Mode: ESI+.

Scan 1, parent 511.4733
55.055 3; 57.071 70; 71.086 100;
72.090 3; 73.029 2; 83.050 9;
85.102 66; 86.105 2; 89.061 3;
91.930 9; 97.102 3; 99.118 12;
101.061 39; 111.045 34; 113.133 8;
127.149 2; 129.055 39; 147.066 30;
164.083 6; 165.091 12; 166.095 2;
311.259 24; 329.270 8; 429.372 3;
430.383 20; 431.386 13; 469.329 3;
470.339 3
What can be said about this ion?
The ion is C32H63O4+. Likely class: Fatty Acyls. Confidence 0.99. It comes off at 768 s.
Peaks: 329.270 = C19H37O4+ | 311.259 = C19H35O3+ | 165.091 = C10H13O2+ | 147.066 = C6H11O4+ | 129.055 = C6H9O3+ | 113.133 = C8H17+ | 111.045 = C6H7O2+ | 101.061 = C5H9O2+ | 99.118 = C7H15+ | 85.102 = C6H13+ | 83.050 = C5H7O+ | 71.086 = C5H11+ | 57.071 = C4H9+

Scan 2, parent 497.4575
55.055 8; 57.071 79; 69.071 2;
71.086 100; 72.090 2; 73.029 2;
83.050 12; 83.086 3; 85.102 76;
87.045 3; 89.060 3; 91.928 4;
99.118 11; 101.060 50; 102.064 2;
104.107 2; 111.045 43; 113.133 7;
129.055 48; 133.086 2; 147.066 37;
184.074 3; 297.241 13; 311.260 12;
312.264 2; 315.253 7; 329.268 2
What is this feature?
The ion is C31H61O4+. Confidence 0.99. It comes off at 770 s.
Peaks: 315.253 = C18H35O4+ | 311.260 = C19H35O3+ | 147.066 = C6H11O4+ | 129.055 = C6H9O3+ | 113.133 = C8H17+ | 111.045 = C6H7O2+ | 101.060 = C5H9O2+ | 99.118 = C7H15+ | 85.102 = C6H13+ | 83.050 = C5H7O+ | 71.086 = C5H11+ | 57.071 = C4H9+ | 55.055 = C4H7+

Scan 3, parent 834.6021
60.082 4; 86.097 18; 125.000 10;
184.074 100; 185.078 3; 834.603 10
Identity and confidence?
Fragments are those of a phosphatidylcholine. Mass fits PC 40:6, C48H84NO8P, as [M+H]+. Sum composition; the individual chains are not resolved. It comes off at 770 s.
Peaks: 834.603 = precursor | 125.000 = C2H6O4P+ | 86.097 = C5H12N+

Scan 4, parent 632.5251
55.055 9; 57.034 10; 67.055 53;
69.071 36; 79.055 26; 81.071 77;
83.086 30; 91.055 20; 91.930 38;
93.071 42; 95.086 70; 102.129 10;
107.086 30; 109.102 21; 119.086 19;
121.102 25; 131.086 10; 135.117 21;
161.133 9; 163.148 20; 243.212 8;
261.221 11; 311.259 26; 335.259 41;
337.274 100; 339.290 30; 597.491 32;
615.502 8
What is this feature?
Lipid: DG 18:2_18:3 (C39H66O5, [M+NH4]+). It comes off at 771 s.
Peaks: 615.502 = C39H67O5+ (loss of NH3) | 597.491 = C39H65O4+ (loss of H2O + NH3) | 339.290 = C21H39O3+ | 337.274 = C21H37O3+ | 335.259 = C21H35O3+ | 311.259 = C19H35O3+ | 243.212 = C18H27+ | 163.148 = C12H19+ | 161.133 = C12H17+ | 135.117 = C10H15+ | 131.086 = C10H11+ | 121.102 = C9H13+ | 119.086 = C9H11+ | 109.102 = C8H13+ | 107.086 = C8H11+ | 102.129 = C6H16N+ | 95.086 = C7H11+ | 93.071 = C7H9+ | 91.055 = C7H7+ | 83.086 = C6H11+ | 81.071 = C6H9+ | 79.055 = C6H7+ | 69.071 = C5H9+ | 67.055 = C5H7+ | 57.034 = C3H5O+ | 55.055 = C4H7+

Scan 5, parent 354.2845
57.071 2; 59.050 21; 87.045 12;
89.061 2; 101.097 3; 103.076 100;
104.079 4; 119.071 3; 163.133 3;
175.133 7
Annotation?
Ion C17H40NO6+, likely [M+NH4]+ of C17H36O6; structure open. Confidence 0.95. It comes off at 772 s.
Peaks: 175.133 = C9H19O3+ | 103.076 = C5H11O2+ | 87.045 = C4H7O2+ | 59.050 = C3H7O+
Ranked candidates for C17H36O6 [M+NH4]+: CCCCOCCOCCOCOCCOCCOCCCC: 0.42 | something else: 0.58

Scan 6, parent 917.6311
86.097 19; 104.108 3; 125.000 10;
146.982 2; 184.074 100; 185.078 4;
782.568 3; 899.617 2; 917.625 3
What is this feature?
The ion is C48H90N2O12P+. Likely class: Glycerophospholipids. Confidence 0.96. It comes off at 772 s.
Peaks: 917.625 = precursor | 125.000 = C2H6O4P+ | 86.097 = C5H12N+

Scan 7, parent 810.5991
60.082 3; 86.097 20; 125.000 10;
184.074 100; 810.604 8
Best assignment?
[M+H]+ of PC 38:4, C46H84NO8P (rule-based lipid annotation). Only the total of carbons and double bonds is known. It comes off at 777 s.
Peaks: 810.604 = precursor | 125.000 = C2H6O4P+ | 86.097 = C5H12N+

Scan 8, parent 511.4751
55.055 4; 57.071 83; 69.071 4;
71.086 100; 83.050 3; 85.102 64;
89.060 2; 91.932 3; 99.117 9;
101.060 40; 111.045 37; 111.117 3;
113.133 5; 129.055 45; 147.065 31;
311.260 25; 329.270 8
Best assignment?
The ion is C32H63O4+. Confidence 0.98. It comes off at 777 s.
Peaks: 329.270 = C19H37O4+ | 311.260 = C19H35O3+ | 147.065 = C6H11O4+ | 129.055 = C6H9O3+ | 113.133 = C8H17+ | 111.045 = C6H7O2+ | 101.060 = C5H9O2+ | 99.117 = C7H15+ | 85.102 = C6H13+ | 71.086 = C5H11+ | 57.071 = C4H9+ | 55.055 = C4H7+

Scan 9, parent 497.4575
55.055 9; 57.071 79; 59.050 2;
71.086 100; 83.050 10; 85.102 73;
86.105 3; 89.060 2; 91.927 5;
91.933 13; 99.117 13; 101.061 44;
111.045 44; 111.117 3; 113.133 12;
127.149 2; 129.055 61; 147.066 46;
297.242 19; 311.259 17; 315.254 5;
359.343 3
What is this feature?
The ion is C31H61O4+. Likely class: Fatty Acyls. Confidence 0.99. It comes off at 779 s.
Peaks: 315.254 = C18H35O4+ | 311.259 = C19H35O3+ | 297.242 = C18H33O3+ | 147.066 = C6H11O4+ | 129.055 = C6H9O3+ | 113.133 = C8H17+ | 111.045 = C6H7O2+ | 101.061 = C5H9O2+ | 99.117 = C7H15+ | 85.102 = C6H13+ | 83.050 = C5H7O+ | 71.086 = C5H11+ | 57.071 = C4H9+ | 55.055 = C4H7+

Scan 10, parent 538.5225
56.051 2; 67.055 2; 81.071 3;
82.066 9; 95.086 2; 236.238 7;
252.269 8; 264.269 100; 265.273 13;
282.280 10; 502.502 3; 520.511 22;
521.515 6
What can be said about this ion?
ceramide; Cer 18:1;O2/16:0; C34H67NO3; [M+H]+. Double-bond positions are not determined. It comes off at 779 s.
Peaks: 520.511 = C34H66NO2+ (loss of H2O) | 282.280 = C18H36NO+ | 264.269 = C18H34N+ | 252.269 = C17H34N+ | 236.238 = C16H30N+ | 82.066 = C5H8N+

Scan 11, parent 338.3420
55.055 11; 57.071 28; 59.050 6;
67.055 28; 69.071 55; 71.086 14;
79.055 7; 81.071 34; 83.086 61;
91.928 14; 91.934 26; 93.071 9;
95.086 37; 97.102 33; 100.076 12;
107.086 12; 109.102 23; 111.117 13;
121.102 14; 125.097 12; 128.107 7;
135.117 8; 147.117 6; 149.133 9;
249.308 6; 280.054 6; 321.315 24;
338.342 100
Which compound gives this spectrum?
C22H43NO, [M+H]+: FA 22:1 amide or an isomer (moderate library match). It comes off at 779 s.
Peaks: 338.342 = precursor | 321.315 = C22H41O+ (loss of NH3) | 149.133 = C11H17+ | 135.117 = C10H15+ | 125.097 = C8H13O+ | 121.102 = C9H13+ | 111.117 = C8H15+ | 109.102 = C8H13+ | 107.086 = C8H11+ | 100.076 = C5H10NO+ | 97.102 = C7H13+ | 95.086 = C7H11+ | 93.071 = C7H9+ | 83.086 = C6H11+ | 81.071 = C6H9+ | 71.086 = C5H11+ | 69.071 = C5H9+ | 67.055 = C5H7+ | 57.071 = C4H9+ | 55.055 = C4H7+

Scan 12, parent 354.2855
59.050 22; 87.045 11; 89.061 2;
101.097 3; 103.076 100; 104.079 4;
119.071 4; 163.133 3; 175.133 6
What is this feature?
Ion C17H40NO6+, likely [M+NH4]+ of C17H36O6; structure open. Confidence 0.95. It comes off at 781 s.
Peaks: 175.133 = C9H19O3+ | 103.076 = C5H11O2+ | 87.045 = C4H7O2+ | 59.050 = C3H7O+
Ranked candidates for C17H36O6 [M+NH4]+: CCCCOCCOCCOCOCCOCCOCCCC: 0.42 | something else: 0.58

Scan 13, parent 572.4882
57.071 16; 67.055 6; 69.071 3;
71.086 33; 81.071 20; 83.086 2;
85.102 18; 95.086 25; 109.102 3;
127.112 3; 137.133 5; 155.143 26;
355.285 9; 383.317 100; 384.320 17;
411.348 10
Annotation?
Lipid: TG 30:0 (C33H62O6, [M+NH4]+). It comes off at 783 s.
Peaks: 411.348 = C25H47O4+ | 383.317 = C23H43O4+ | 355.285 = C21H39O4+ | 155.143 = C10H19O+ | 137.133 = C10H17+ | 95.086 = C7H11+ | 85.102 = C6H13+ | 81.071 = C6H9+ | 71.086 = C5H11+ | 67.055 = C5H7+ | 57.071 = C4H9+

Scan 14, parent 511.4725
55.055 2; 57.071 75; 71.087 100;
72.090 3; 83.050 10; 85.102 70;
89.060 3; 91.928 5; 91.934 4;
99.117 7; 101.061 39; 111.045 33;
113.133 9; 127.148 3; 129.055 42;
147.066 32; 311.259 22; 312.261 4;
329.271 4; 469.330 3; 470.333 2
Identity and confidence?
The ion is C32H63O4+. Likely class: Fatty Acyls. Confidence 0.98. It comes off at 787 s.
Peaks: 311.259 = C19H35O3+ | 147.066 = C6H11O4+ | 129.055 = C6H9O3+ | 113.133 = C8H17+ | 111.045 = C6H7O2+ | 101.061 = C5H9O2+ | 99.117 = C7H15+ | 85.102 = C6H13+ | 83.050 = C5H7O+ | 71.087 = C5H11+ | 57.071 = C4H9+

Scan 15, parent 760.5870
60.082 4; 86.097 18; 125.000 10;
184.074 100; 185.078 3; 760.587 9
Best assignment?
Level 3: PC 34:1 | C42H82NO8P | [M+H]+. Sum composition; the individual chains are not resolved. It comes off at 788 s.
Peaks: 760.587 = precursor | 125.000 = C2H6O4P+ | 86.097 = C5H12N+

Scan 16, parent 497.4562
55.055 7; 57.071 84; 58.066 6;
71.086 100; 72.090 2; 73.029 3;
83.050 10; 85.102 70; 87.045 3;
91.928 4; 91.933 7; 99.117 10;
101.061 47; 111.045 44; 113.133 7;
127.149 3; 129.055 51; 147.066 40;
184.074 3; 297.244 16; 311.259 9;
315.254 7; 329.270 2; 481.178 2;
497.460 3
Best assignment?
The ion is C31H61O4+. Likely class: Fatty Acyls. Confidence 0.99. It comes off at 788 s.
Peaks: 497.460 = precursor | 315.254 = C18H35O4+ | 311.259 = C19H35O3+ | 297.244 = C18H33O3+ | 147.066 = C6H11O4+ | 129.055 = C6H9O3+ | 113.133 = C8H17+ | 111.045 = C6H7O2+ | 101.061 = C5H9O2+ | 99.117 = C7H15+ | 85.102 = C6H13+ | 83.050 = C5H7O+ | 71.086 = C5H11+ | 57.071 = C4H9+ | 55.055 = C4H7+

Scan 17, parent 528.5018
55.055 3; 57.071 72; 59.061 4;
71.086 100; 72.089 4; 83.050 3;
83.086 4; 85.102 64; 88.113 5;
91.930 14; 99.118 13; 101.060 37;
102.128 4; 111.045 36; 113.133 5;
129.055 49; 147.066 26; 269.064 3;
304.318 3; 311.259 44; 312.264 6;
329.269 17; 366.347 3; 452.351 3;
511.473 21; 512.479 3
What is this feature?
Ion C32H66NO4+, likely [M+NH4]+ of C32H62O4; structure open. Confidence 0.99. It comes off at 789 s.
Peaks: 511.473 = C32H63O4+ (loss of NH3) | 329.269 = C19H37O4+ | 147.066 = C6H11O4+ | 129.055 = C6H9O3+ | 113.133 = C8H17+ | 111.045 = C6H7O2+ | 101.060 = C5H9O2+ | 99.118 = C7H15+ | 85.102 = C6H13+ | 71.086 = C5H11+ | 57.071 = C4H9+
Ranked candidates for C32H62O4 [M+NH4]+: bis(11-methyldodecyl) hexanedioate, CC(C)CCCCCCCCCCOC(=O)CCCCC(=O)OCCCCCCCCCCC(C)C: 0.23 | ditridecyl hexanedioate, CCCCCCCCCCCCCOC(=O)CCCCC(=O)OCCCCCCCCCCCCC: 0.06 | bis(3-butylnonyl) hexanedioate, CCCCCCC(CCCC)CCOC(=O)CCCCC(=O)OCCC(CCCC)CCCCCC: 0.05 | something else: 0.66

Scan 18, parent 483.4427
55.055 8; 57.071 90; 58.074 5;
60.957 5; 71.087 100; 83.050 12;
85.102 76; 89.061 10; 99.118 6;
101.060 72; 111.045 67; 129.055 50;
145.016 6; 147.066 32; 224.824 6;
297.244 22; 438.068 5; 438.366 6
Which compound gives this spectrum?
Ion C30H59O4+, likely [M+H]+ of C30H58O4; structure open. Confidence 0.98. It comes off at 789 s.
Peaks: 297.244 = C18H33O3+ | 147.066 = C6H11O4+ | 129.055 = C6H9O3+ | 111.045 = C6H7O2+ | 101.060 = C5H9O2+ | 99.118 = C7H15+ | 85.102 = C6H13+ | 83.050 = C5H7O+ | 71.087 = C5H11+ | 57.071 = C4H9+ | 55.055 = C4H7+
Ranked candidates for C30H58O4 [M+H]+: bis(10-methylundecyl) hexanedioate, CC(C)CCCCCCCCCOC(=O)CCCCC(=O)OCCCCCCCCCC(C)C: 0.24 | didodecyl hexanedioate, CCCCCCCCCCCCOC(=O)CCCCC(=O)OCCCCCCCCCCCC: 0.09 | bis(2-ethyldecyl) hexanedioate, CCCCCCCCC(CC)COC(=O)CCCCC(=O)OCC(CC)CCCCCCCC: 0.05 | bis(2-butyloctyl) hexanedioate, CCCCCCC(CCCC)COC(=O)CCCCC(=O)OCC(CCCC)CCCCCC: 0.04 | something else: 0.58

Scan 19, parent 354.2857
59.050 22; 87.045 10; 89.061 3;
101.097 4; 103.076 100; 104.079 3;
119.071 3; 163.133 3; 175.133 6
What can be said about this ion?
Ion C17H40NO6+, likely [M+NH4]+ of C17H36O6; structure open. Confidence 0.95. It comes off at 789 s.
Peaks: 175.133 = C9H19O3+ | 103.076 = C5H11O2+ | 87.045 = C4H7O2+ | 59.050 = C3H7O+
Ranked candidates for C17H36O6 [M+NH4]+: CCCCOCCOCCOCOCCOCCOCCCC: 0.42 | something else: 0.58

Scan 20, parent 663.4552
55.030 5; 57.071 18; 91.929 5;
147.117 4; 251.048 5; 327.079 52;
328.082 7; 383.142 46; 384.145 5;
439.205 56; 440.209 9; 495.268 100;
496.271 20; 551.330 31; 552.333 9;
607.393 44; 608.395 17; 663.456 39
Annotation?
Putatively Tris(2,4-di-tert-butylphenyl)phosphate (C42H63O4P, [M+H]+): CC(C)(C)c1ccc(OP(=O)(Oc2ccc(C(C)(C)C)cc2C(C)(C)C)Oc2ccc(C(C)(C)C)cc2C(C)(C)C)c(C(C)(C)C)c1 Regioisomers cannot be ruled out by MS2. It comes off at 790 s.
Peaks: 663.456 = precursor | 607.393 = C38H56O4P+ (loss of C4H8) | 551.330 = C34H48O4P+ | 495.268 = C30H40O4P+ | 439.205 = C26H32O4P+ | 383.142 = C22H24O4P+ | 327.079 = C18H16O4P+

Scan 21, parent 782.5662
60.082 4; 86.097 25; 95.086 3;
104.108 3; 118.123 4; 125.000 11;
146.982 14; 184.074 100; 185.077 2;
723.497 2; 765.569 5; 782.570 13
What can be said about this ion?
The ion is C42H82NNaO8P+. Likely class: Glycerophospholipids. Confidence 0.95. It comes off at 791 s.
Peaks: 782.570 = precursor | 146.982 = C2H5NaO4P+ | 86.097 = C5H12N+

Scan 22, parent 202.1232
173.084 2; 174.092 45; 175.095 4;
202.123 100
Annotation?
The ion is C13H16NO+. Confidence 1.00. It comes off at 792 s.
Peaks: 202.123 = precursor | 174.092 = C11H12NO+ (loss of C2H4)

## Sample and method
Species: Homo sapiens
MS platform: Q-Exactive
Preparation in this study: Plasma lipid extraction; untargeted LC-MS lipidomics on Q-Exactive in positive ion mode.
Material: plasma
Clinical group: early-stage lung cancer
Method: positive mode LC-MS, Q-Exactive
Data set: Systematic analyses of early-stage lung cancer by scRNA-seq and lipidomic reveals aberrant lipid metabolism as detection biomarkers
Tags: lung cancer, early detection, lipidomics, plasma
